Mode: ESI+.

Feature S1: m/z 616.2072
149.0596 : 5.7 "C9H9O2+"
177.0545 : 24.4 "C10H9O3+"
195.0651 : 17.7 "C10H11O4+"
209.0807 : 100.0 "C11H13O4+"
Annotation: The ion is C23H38NO18+. Another ion of the same compound would help confirm this. Estimated probability 0.93. Retention 2.7 min.

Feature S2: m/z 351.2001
79.0547 : 7.6 "C6H7+"
81.0705 : 10.1 "C6H9+"
85.0290 : 6.7 "C4H5O2+"
85.0653 : 10.1 "C5H9O+"
93.0703 : 35.5 "C7H9+"
95.0860 : 67.1 "C7H11+"
97.0653 : 6.0 "C6H9O+"
107.0858 : 51.9 "C8H11+"
109.1014 : 26.9 "C8H13+"
123.1169 : 8.8 "C9H15+"
135.1168 : 100.0 "C10H15+"
141.1272 : 4.1 "C9H17O+"
153.1273 : 46.8 "C10H17O+"
171.1378 : 40.5 "C10H19O2+"
189.1485 : 8.7 "C10H21O3+"
Annotation: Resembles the [M+H]+ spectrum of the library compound (CC(O)CCC1C(COC2OC(CO)C(O)C(O)C2O)CC(O)CC1(C)C, m/z 393.2483); the precursor differs by -C3H6. That gives C16H30O8 ([M+H]+). The link is tentative. Retention 2.8 min.

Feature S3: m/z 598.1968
85.0289 : 21.1 "C4H5O2+"
97.0288 : 6.4 "C5H5O2+"
109.0650 : 10.6 "C7H9O+"
127.0390 : 10.2 "C6H7O3+"
137.0596 : 14.5 "C8H9O2+"
141.0181 : 27.4 "C6H5O4+"
145.0494 : 18.8 "C6H9O4+"
147.0439 : 12.3 "C9H7O2+"
163.0599 : 4.9 "C6H11O5+"
165.0545 : 100.0 "C9H9O3+"
175.0388 : 14.0 "C10H7O3+"
179.0701 : 11.0 "C10H11O3+"
183.0650 : 8.2 "C9H11O4+"
189.0545 : 11.3 "C11H9O3+"
193.0494 : 78.8 "C10H9O4+"
197.0806 : 5.9 "C10H13O4+"
207.0650 : 72.3 "C11H11O4+"
225.0755 : 57.3 "C11H13O5+"
Annotation: The ion is C23H36NO17+. Estimated probability 1.00. Retention 2.8 min.

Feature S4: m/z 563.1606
85.0289 : 5.2 "C4H5O2+"
97.0290 : 5.4 "C5H5O2+"
109.0650 : 5.2 "C7H9O+"
127.0389 : 6.0 "C6H7O3+"
137.0598 : 6.7 "C8H9O2+"
141.0185 : 5.4 "C6H5O4+"
147.0440 : 6.8 "C9H7O2+"
165.0546 : 33.1 "C9H9O3+"
175.0391 : 6.9 "C10H7O3+"
177.0545 : 6.1 "C10H9O3+"
179.0701 : 12.0 "C10H11O3+"
191.0701 : 5.7 "C11H11O3+"
193.0495 : 100.0 "C10H9O4+"
195.0649 : 5.2 "C10H11O4+"
207.0651 : 71.1 "C11H11O4+"
209.0808 : 6.0 "C11H13O4+"
225.0756 : 33.7 "C11H13O5+"
369.1188 : 13.5 "C17H21O9+"
Annotation: The ion is C23H31O16+. Estimated probability 0.98. Retention 2.8 min.

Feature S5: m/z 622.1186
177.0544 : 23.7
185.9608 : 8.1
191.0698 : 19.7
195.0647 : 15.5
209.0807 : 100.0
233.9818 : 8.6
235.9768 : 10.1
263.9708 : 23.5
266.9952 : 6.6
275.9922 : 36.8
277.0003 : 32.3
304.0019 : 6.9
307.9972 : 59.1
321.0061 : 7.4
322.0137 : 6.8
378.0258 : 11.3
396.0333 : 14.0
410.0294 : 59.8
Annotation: Unassigned. Retention 2.8 min.

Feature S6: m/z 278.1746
85.0290 : 10.9 "C4H5O2+"
148.1120 : 72.7 "C10H14N+"
213.9228 : 3.3
232.1694 : 31.6 "C15H22NO+ (loss of CH2O2)"
278.1744 : 100.0 "C16H24NO3+ (precursor)"
Annotation: The ion is C16H24NO3+. Estimated probability 0.96. Retention 2.8 min.

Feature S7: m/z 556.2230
149.0598 : 5.6 "C9H9O2+"
177.0546 : 16.9 "C10H9O3+"
191.0708 : 5.9 "C11H11O3+"
195.0649 : 13.5 "C10H11O4+"
209.0808 : 100.0 "C11H13O4+"
Annotation: Likely formula C22H34O15 ([M+NH4]+, ion C22H38NO15+). Likely class: Prenol lipids. Estimated probability 0.98. Retention 2.8 min.

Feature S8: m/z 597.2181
149.0596 : 11.3 "C9H9O2+"
159.0439 : 18.6 "C10H7O2+"
161.0596 : 4.7 "C10H9O2+"
177.0545 : 36.2 "C10H9O3+"
191.0701 : 100.0 "C11H11O3+"
193.0858 : 10.6 "C11H13O3+"
195.0650 : 28.8 "C10H11O4+"
209.0806 : 57.6 "C11H13O4+"
Annotation: The ion is C28H37O14+. Likely class: Prenol lipids. Estimated probability 0.98. Retention 2.8 min.

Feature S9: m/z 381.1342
189.0545 : 31.0 "C11H9O3+"
191.0701 : 12.6 "C11H11O3+"
203.0700 : 28.9 "C12H11O3+"
205.1014 : 6.3 "C16H13+"
217.0488 : 7.0 "C12H9O4+"
233.0959 : 15.5 "C17H13O+"
261.0908 : 24.1 "C18H13O2+"
289.0856 : 27.4 "C19H13O3+ (loss of C3H8O3)"
293.1166 : 21.9 "C19H17O3+ (loss of C3H4O3)"
297.0755 : 6.2 "C17H13O5+ (loss of C5H8O)"
303.1015 : 7.2 "C20H15O3+ (loss of C2H6O3)"
304.1087 : 6.2
307.0966 : 10.7 "C19H15O4+ (loss of C3H6O2)"
317.0801 : 7.0 "C20H13O4+ (loss of C2H8O2)"
321.1118 : 100.0 "C20H17O4+ (loss of C2H4O2)"
331.0958 : 7.7 "C21H15O4+ (loss of CH6O2)"
349.1068 : 73.6 "C21H17O5+ (loss of CH4O)"
381.1327 : 18.0 "C22H21O6+ (precursor)"
Annotation: The ion is C22H21O6+. Estimated probability 0.99. Retention 2.8 min.

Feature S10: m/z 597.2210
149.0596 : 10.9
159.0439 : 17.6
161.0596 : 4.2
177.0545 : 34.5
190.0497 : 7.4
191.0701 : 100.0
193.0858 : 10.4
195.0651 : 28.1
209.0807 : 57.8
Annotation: Unknown. Retention 2.8 min.

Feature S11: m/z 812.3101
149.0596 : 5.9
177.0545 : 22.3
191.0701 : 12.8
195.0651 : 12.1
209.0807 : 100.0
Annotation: Unknown. Retention 2.9 min.

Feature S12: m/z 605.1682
217.0470 : 14.4 "C10H10NaO4+"
249.0732 : 5.1 "C11H14NaO5+"
429.1362 : 100.0 "C17H26NaO11+"
605.1682 : 34.6 "C23H34NaO17+ (precursor)"
Annotation: Likely formula C23H34O17 ([M+Na]+, ion C23H34NaO17+). Estimated probability 0.98. Retention 2.9 min.

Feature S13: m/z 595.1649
295.0599 : 45.8 "C17H11O5+"
307.0591 : 33.3
325.0703 : 100.0 "C18H13O6+"
337.0702 : 57.6 "C19H13O6+"
349.0703 : 32.9
355.0809 : 23.1 "C19H15O7+"
361.0692 : 17.9
379.0806 : 70.0
391.0808 : 32.4
403.0808 : 31.6
409.0910 : 52.0
421.0918 : 28.2
427.1024 : 44.8 "C22H19O9+"
439.1017 : 26.3
457.1125 : 68.1 "C23H21O10+"
481.1124 : 27.5 "C25H21O10+"
523.1237 : 19.5 "C27H23O11+ (loss of H8O4)"
541.1336 : 23.0 "C27H25O12+ (loss of 3 H2O)"
Annotation: [M+H]+ of Vicenin 2 (C27H30O15); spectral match. O=c1cc(-c2ccc(O)cc2)oc2c(C3OC(CO)C(O)C(O)C3O)c(O)c(C3OC(CO)C(O)C(O)C3O)c(O)c12 The isomer 5,7-dihydroxy-3-(4-hydroxyphenyl)-6,8-bis[3,4,5-trihydroxy-6-(hydroxymethyl)oxan-2-yl]chromen-4-one (O=c1c(-c2ccc(O)cc2)coc2c(C3OC(CO)C(O)C(O)C3O)c(O)c(C3OC(CO)C(O)C(O)C3O)c(O)c12) fits about as well. Belongs to Phenylpropanoids and polyketides / Flavonoids. Retention 3.0 min.

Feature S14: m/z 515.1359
81.0704 : 2.5 "C6H9+"
85.0289 : 2.8 "C4H5O2+"
209.0812 : 3.6 "C11H13O4+"
213.1274 : 2.0 "C15H17O+"
214.1310 : 1.8
217.0472 : 20.8 "C10H10NaO4+"
231.0634 : 5.4 "C11H12NaO4+"
245.0630 : 3.6 "C8H14NaO7+"
249.0731 : 10.1 "C11H14NaO5+"
267.0834 : 7.1 "C11H16NaO6+"
271.0428 : 2.4 "C9H12NaO8+"
289.0526 : 12.0 "C9H14NaO9+"
411.1268 : 3.1 "C17H24NaO10+"
429.1362 : 10.7 "C17H26NaO11+ (loss of C3H2O3)"
447.1846 : 2.2
453.1364 : 2.2 "C19H26NaO11+ (loss of CH2O3)"
471.1469 : 42.0 "C19H28NaO12+ (loss of CO2)"
515.1371 : 100.0 "C20H28NaO14+ (precursor)"
Annotation: Likely formula C20H28O14 ([M+Na]+, ion C20H28NaO14+). Estimated probability 0.98. Retention 3.1 min.
Possible structures for C20H28O14 [M+Na]+ (probability): COC(=O)C1=COC(OC2OC(COC(=O)CC(=O)O)C(O)C(O)C2O)C2C1C(O)CC2(C)O (in silico), p=0.12; not listed, p=0.88

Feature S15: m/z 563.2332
85.0289 : 10.4 "C4H5O2+"
85.0653 : 11.7 "C5H9O+"
95.0859 : 60.4 "C7H11+"
107.0858 : 6.8 "C8H11+"
113.0599 : 15.5 "C6H9O2+"
119.0857 : 14.6 "C9H11+"
123.0805 : 29.8 "C8H11O+"
135.1168 : 20.2 "C10H15+"
141.0181 : 11.6 "C6H5O4+"
145.0494 : 9.1 "C6H9O4+"
147.1167 : 9.5 "C11H15+"
149.0960 : 46.6 "C10H13O+"
151.1480 : 6.2 "C11H19+"
161.1323 : 21.0 "C12H17+"
163.1116 : 12.3 "C11H15O+"
165.1272 : 12.6 "C11H17O+"
189.1272 : 31.3 "C13H17O+"
207.1378 : 100.0 "C13H19O2+"
Annotation: The ion is C25H39O14+. Estimated probability 0.98. Retention 3.1 min.

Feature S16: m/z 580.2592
83.0861 : 13.2 "C6H11+"
85.0289 : 38.4 "C4H5O2+"
95.0860 : 36.0 "C7H11+"
97.0289 : 12.2 "C5H5O2+"
105.0186 : 15.0 "C3H5O4+"
109.0287 : 10.9 "C6H5O2+"
119.0858 : 12.0 "C9H11+"
123.0806 : 17.0 "C8H11O+"
127.0391 : 30.5 "C6H7O3+"
135.1169 : 13.9 "C10H15+"
141.0183 : 17.7 "C6H5O4+"
145.0498 : 18.2 "C6H9O4+"
149.0961 : 33.4 "C10H13O+"
159.0289 : 12.1 "C6H7O5+"
161.1325 : 17.8 "C12H17+"
163.1117 : 9.7 "C11H15O+"
189.1273 : 34.2 "C13H17O+"
207.1379 : 100.0 "C13H19O2+"
Annotation: Ion formula probably C25H42NO14+. Another ion of the same compound would help confirm this. Estimated probability 0.71. Retention 3.1 min.

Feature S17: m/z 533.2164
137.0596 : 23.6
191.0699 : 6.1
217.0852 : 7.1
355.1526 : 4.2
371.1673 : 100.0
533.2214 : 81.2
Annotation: No annotation. Retention 3.1 min.

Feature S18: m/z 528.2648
81.0704 : 31.7 "C6H9+"
85.0290 : 19.3 "C4H5O2+"
93.0704 : 8.3 "C7H9+"
95.0860 : 10.7 "C7H11+"
109.1016 : 13.2 "C8H13+"
123.1169 : 78.2 "C9H15+"
127.0392 : 7.3 "C6H7O3+"
127.1119 : 22.8 "C8H15O+"
140.0679 : 11.5
141.0912 : 8.8 "C8H13O2+"
145.0497 : 8.3 "C6H9O4+"
151.1118 : 26.8 "C10H15O+"
169.1222 : 100.0 "C10H17O2+"
181.0499 : 6.2 "C9H9O4+"
187.0965 : 6.6 "C9H15O4+"
187.1328 : 56.6 "C10H19O3+"
331.1744 : 21.4 "C16H27O7+"
366.1241 : 6.4 "C10H24NO13+"
Annotation: Likely formula C22H38O13 ([M+NH4]+, ion C22H42NO13+). Estimated probability 0.95. Retention 3.1 min.

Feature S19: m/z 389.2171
85.0289 : 6.6 "C4H5O2+"
99.0808 : 15.6 "C6H11O+"
101.0600 : 5.2 "C5H9O2+"
107.0858 : 5.3 "C8H11+"
109.1015 : 6.4 "C8H13+"
121.1013 : 7.3 "C9H13+"
125.0963 : 5.6 "C8H13O+"
133.1012 : 7.4 "C10H13+"
149.0960 : 14.9 "C10H13O+"
149.1324 : 5.4 "C11H17+"
151.1117 : 8.8 "C10H15O+"
163.1480 : 6.1 "C12H19+"
167.1429 : 5.1 "C11H19O+"
173.1324 : 7.2 "C13H17+"
191.1429 : 19.4 "C13H19O+"
209.0807 : 10.5 "C11H13O4+"
209.1534 : 100.0 "C13H21O2+"
227.1640 : 6.8 "C13H23O3+"
Annotation: Likely formula C19H32O8 ([M+H]+, ion C19H33O8+). Likely class: Fatty Acyls. Estimated probability 0.95. Retention 3.2 min.

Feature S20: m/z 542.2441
81.0704 : 28.9 "C6H9+"
85.0289 : 13.1 "C4H5O2+"
93.0704 : 8.4 "C7H9+"
95.0861 : 11.2 "C7H11+"
97.0286 : 6.2 "C5H5O2+"
109.1015 : 9.9 "C8H13+"
123.1169 : 69.8 "C9H15+"
127.0387 : 7.1 "C6H7O3+"
127.1118 : 14.3 "C8H15O+"
141.0181 : 16.0 "C6H5O4+"
145.0497 : 8.8 "C6H9O4+"
151.1118 : 26.3 "C10H15O+"
169.1221 : 100.0 "C10H17O2+"
187.1328 : 57.1 "C10H19O3+"
327.1435 : 22.6
345.1537 : 14.7 "C16H25O8+"
455.1306 : 18.1
468.1626 : 10.7
Annotation: Likely formula C22H36O14 ([M+NH4]+, ion C22H40NO14+). Estimated probability 0.97. Retention 3.2 min.

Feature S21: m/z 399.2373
81.0704 : 100.0 "C6H9+"
93.0703 : 60.8 "C7H9+"
95.0860 : 49.7 "C7H11+"
105.0702 : 45.0 "C8H9+"
107.0859 : 58.5 "C8H11+"
109.1015 : 56.7 "C8H13+"
119.0858 : 40.7 "C9H11+"
121.1013 : 91.9 "C9H13+"
133.1012 : 27.7 "C10H13+"
135.1169 : 22.1 "C10H15+"
145.1011 : 72.9 "C11H13+"
147.1168 : 20.7 "C11H15+"
151.1117 : 21.6 "C10H15O+"
159.1168 : 59.2 "C12H15+"
161.1324 : 38.9 "C12H17+"
163.1116 : 25.5 "C11H15O+"
201.1637 : 63.5 "C15H21+"
219.1742 : 25.3 "C15H23O+"
Annotation: Likely formula C21H34O7 ([M+H]+, ion C21H35O7+). Estimated probability 0.76. Retention 3.2 min.

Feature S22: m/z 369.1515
185.0420 : 12.8 "C6H10NaO5+"
201.0370 : 4.5 "C6H10NaO6+"
207.0991 : 100.0 "C10H16NaO3+"
369.1517 : 50.2 "C16H26NaO8+ (precursor)"
Annotation: Likely formula C16H26O8 ([M+Na]+, ion C16H26NaO8+). Estimated probability 1.00. Retention 3.2 min.

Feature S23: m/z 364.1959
81.0704 : 15.1 "C6H9+"
93.0703 : 15.2 "C7H9+"
95.0859 : 9.3 "C7H11+"
107.0858 : 4.6 "C8H11+"
121.1013 : 100.0 "C9H13+"
123.1169 : 26.6 "C9H15+"
125.0598 : 6.5 "C7H9O2+"
139.1117 : 17.5 "C9H15O+"
149.0961 : 12.5 "C10H13O+"
167.1066 : 45.0 "C10H15O2+"
Annotation: Likely formula C16H26O8 ([M+NH4]+, ion C16H30NO8+). Estimated probability 0.99. Retention 3.2 min.

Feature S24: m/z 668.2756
85.0289 : 44.9 "C4H5O2+"
95.0495 : 15.4 "C6H7O+"
97.0287 : 14.4 "C5H5O2+"
105.0185 : 33.9 "C3H5O4+"
109.0286 : 21.0 "C6H5O2+"
109.1014 : 26.0 "C8H13+"
127.0390 : 54.4 "C6H7O3+"
133.1012 : 45.3 "C10H13+"
145.0494 : 19.3 "C6H9O4+"
151.1116 : 18.1 "C10H15O+"
153.0908 : 18.8 "C9H13O2+"
159.0286 : 21.3 "C6H7O5+"
167.1429 : 21.0 "C11H19O+"
173.1324 : 37.5 "C13H17+"
191.1429 : 37.6 "C13H19O+"
209.1534 : 100.0 "C13H21O2+"
227.1638 : 17.4 "C13H23O3+"
231.0497 : 20.7 "C9H11O7+"
Annotation: Likely formula C28H42O17 ([M+NH4]+, ion C28H46NO17+). Estimated probability 0.92. Retention 3.2 min.

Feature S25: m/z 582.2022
85.0288 : 8.1 "C4H5O2+"
121.0650 : 16.0 "C8H9O+"
133.1012 : 21.2 "C10H13+"
141.0181 : 9.8 "C6H5O4+"
145.0493 : 6.7 "C6H9O4+"
149.0596 : 100.0 "C9H9O2+"
153.0904 : 5.5 "C9H13O2+"
159.0440 : 6.5 "C10H7O2+"
167.0702 : 17.9 "C9H11O3+"
173.1326 : 10.1 "C13H17+"
177.0545 : 27.1 "C10H9O3+"
181.0858 : 26.6 "C10H13O3+"
191.0701 : 54.0 "C11H11O3+"
191.1430 : 22.0 "C13H19O+"
195.0648 : 7.0 "C10H11O4+"
209.0807 : 24.8 "C11H13O4+"
209.1535 : 9.5 "C13H21O2+"
227.0919 : 5.7 "C11H15O5+"
Annotation: Ion C23H36NO16+; neutral C23H32O16, RDBE 8; structure open. Retention 3.3 min.

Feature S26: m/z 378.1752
107.0858 : 10.1 "C8H11+"
135.0804 : 13.0 "C9H11O+"
163.0752 : 100.0 "C10H11O2+"
181.0858 : 44.6 "C10H13O3+"
199.0963 : 10.7 "C10H15O4+"
Annotation: Likely formula C16H24O9 ([M+NH4]+, ion C16H28NO9+). Likely class: Prenol lipids. Estimated probability 1.00. Retention 3.3 min.

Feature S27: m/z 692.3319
81.0704 : 10.6 "C6H9+"
83.0861 : 100.0 "C6H11+"
85.0289 : 46.6 "C4H5O2+"
97.0288 : 15.0 "C5H5O2+"
97.1016 : 18.9 "C7H13+"
127.0391 : 23.8 "C6H7O3+"
139.1481 : 4.8 "C10H19+"
141.0181 : 44.4 "C6H5O4+"
145.0495 : 43.4 "C6H9O4+"
157.1587 : 84.5 "C10H21O+"
159.0289 : 10.8 "C6H7O5+"
163.0601 : 13.4 "C6H11O5+"
175.1692 : 74.4 "C10H23O2+"
321.0811 : 9.1 "C12H17O10+"
333.1906 : 8.6 "C16H29O7+"
Annotation: Likely formula C28H50O18 ([M+NH4]+, ion C28H54NO18+). Estimated probability 0.98. Retention 3.3 min.

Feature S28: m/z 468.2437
95.0859 : 16.3 "C7H11+"
109.0650 : 9.7 "C7H9O+"
121.0649 : 36.6 "C8H9O+"
139.0752 : 11.4
147.1167 : 15.1 "C11H15+"
159.0651 : 9.6
175.1115 : 14.0 "C12H15O+"
189.1271 : 15.0 "C13H17O+"
193.1221 : 22.9 "C12H17O2+"
199.1115 : 17.5
207.1378 : 14.1 "C13H19O2+"
211.1326 : 22.7
217.1221 : 84.7 "C14H17O2+"
229.1430 : 12.7
235.1325 : 99.7 "C14H19O3+"
253.1430 : 100.0 "C14H21O4+"
271.1535 : 15.3 "C14H23O5+"
289.1639 : 16.4
Annotation: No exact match. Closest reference: Atractyloside A, CC(C)(OC1OC(CO)C(O)C(O)C1O)C1CCC(O)(CO)C2CC(=O)C(C)(O)C2C1 ([M+NH4]+ 466.2647), shifted by +1.9793 (+O -CH2). Ion C20H38NO11+, neutral C20H34O11. The link is tentative. Retention 3.3 min.

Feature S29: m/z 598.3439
81.0705 : 34.6 "C6H9+"
85.0289 : 14.1 "C4H5O2+"
93.0703 : 12.1 "C7H9+"
95.0860 : 22.3 "C7H11+"
105.0701 : 16.5 "C8H9+"
107.0858 : 25.2 "C8H11+"
109.1014 : 29.4 "C8H13+"
119.0857 : 53.4 "C9H11+"
123.1170 : 22.0 "C9H15+"
127.1118 : 29.4 "C8H15O+"
133.1012 : 32.5 "C10H13+"
135.1168 : 100.0 "C10H15+"
143.1066 : 45.8 "C8H15O2+"
147.1168 : 25.5 "C11H15+"
149.1325 : 9.9 "C11H17+"
161.1325 : 21.9 "C12H17+"
203.1794 : 95.8 "C15H23+"
221.1899 : 94.0 "C15H25O+"
Annotation: Likely formula C27H48O13 ([M+NH4]+, ion C27H52NO13+). Estimated probability 0.99. Retention 3.4 min.

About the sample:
Sample origin: Stachytarpheta cayennensis
MS platform: Q Exactive
Preparation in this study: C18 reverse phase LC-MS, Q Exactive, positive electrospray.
Sample: extract: methanol-water (4:1); method: C18 reverse phase, positive mode, Q Exactive; material: plant; latitude and longitude as deposited: 21.64 N, 158.05 W
Title: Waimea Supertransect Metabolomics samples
